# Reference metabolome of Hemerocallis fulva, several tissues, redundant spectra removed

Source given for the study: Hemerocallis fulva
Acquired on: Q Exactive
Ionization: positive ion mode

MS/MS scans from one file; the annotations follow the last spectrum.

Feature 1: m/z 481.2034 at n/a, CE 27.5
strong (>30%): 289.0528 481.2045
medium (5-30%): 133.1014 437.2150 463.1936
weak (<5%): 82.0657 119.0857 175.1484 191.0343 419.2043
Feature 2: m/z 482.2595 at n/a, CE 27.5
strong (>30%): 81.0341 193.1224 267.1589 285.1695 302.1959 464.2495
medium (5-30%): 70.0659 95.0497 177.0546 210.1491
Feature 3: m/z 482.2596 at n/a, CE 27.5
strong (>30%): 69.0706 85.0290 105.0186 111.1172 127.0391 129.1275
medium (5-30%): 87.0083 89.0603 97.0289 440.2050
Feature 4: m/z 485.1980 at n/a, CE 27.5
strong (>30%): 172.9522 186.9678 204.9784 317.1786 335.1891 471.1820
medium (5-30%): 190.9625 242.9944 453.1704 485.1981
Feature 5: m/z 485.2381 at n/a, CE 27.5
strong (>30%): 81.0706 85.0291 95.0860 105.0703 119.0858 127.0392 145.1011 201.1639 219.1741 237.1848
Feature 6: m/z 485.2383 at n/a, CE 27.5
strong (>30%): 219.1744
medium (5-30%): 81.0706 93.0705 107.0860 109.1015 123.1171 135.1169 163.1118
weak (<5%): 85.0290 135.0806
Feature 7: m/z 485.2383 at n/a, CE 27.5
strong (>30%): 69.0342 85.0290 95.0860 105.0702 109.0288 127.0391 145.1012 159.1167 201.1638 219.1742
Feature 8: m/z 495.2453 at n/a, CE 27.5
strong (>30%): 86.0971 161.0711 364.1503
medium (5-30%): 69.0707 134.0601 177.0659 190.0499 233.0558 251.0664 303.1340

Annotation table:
1 (481.2034): Likely formula C22H34O10 ([M+Na]+, ion C22H34NaO10+).
Annotated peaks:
- 481.2045 C22H34NaO10+ precursor
- 463.1936 C22H32NaO9+
- 437.2150 C21H34NaO8+
- 419.2043 C21H32NaO7+
- 289.0528 C9H14NaO9+
- 191.0343 C10H7O4+
- 175.1484 C13H19+
- 133.1014 C10H13+
- 119.0857 C9H11+
2 (482.2595): The ion is C21H40NO11+.
Annotated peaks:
- 464.2495 C21H38NO10+
- 302.1959 C15H28NO5+
- 285.1695 C15H25O5+
- 210.1491 C12H20NO2+
- 193.1224 C12H17O2+
- 177.0546 C10H9O3+
- 95.0497 C6H7O+
- 81.0341 C5H5O+
3 (482.2596): Likely formula C21H36O11 ([M+NH4]+, ion C21H40NO11+).
Annotated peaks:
- 129.1275 C8H17O+
- 127.0391 C6H7O3+
- 111.1172 C8H15+
- 105.0186 C3H5O4+
- 97.0289 C5H5O2+
- 89.0603 C4H9O2+
- 87.0083 C3H3O3+
- 85.0290 C4H5O2+
- 69.0706 C5H9+
4 (485.1980): Unknown.
5 (485.2381): The ion is C24H37O10+.
Annotated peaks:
- 237.1848 C15H25O2+
- 219.1741 C15H23O+
- 201.1639 C15H21+
- 145.1011 C11H13+
- 127.0392 C6H7O3+
- 119.0858 C9H11+
- 105.0703 C8H9+
- 95.0860 C7H11+
- 85.0291 C4H5O2+
- 81.0706 C6H9+
6 (485.2383): The ion is C24H37O10+. Class: Prenol lipids.
Annotated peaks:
- 219.1744 C15H23O+
- 163.1118 C11H15O+
- 135.1169 C10H15+
- 135.0806 C9H11O+
- 123.1171 C9H15+
- 109.1015 C8H13+
- 107.0860 C8H11+
- 93.0705 C7H9+
- 85.0290 C4H5O2+
- 81.0706 C6H9+
7 (485.2383): The ion is C24H37O10+.
Annotated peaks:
- 219.1742 C15H23O+
- 201.1638 C15H21+
- 159.1167 C12H15+
- 145.1012 C11H13+
- 127.0391 C6H7O3+
- 109.0288 C6H5O2+
- 105.0702 C8H9+
- 95.0860 C7H11+
- 85.0290 C4H5O2+
- 69.0342 C4H5O+
8 (495.2453): Unassigned.
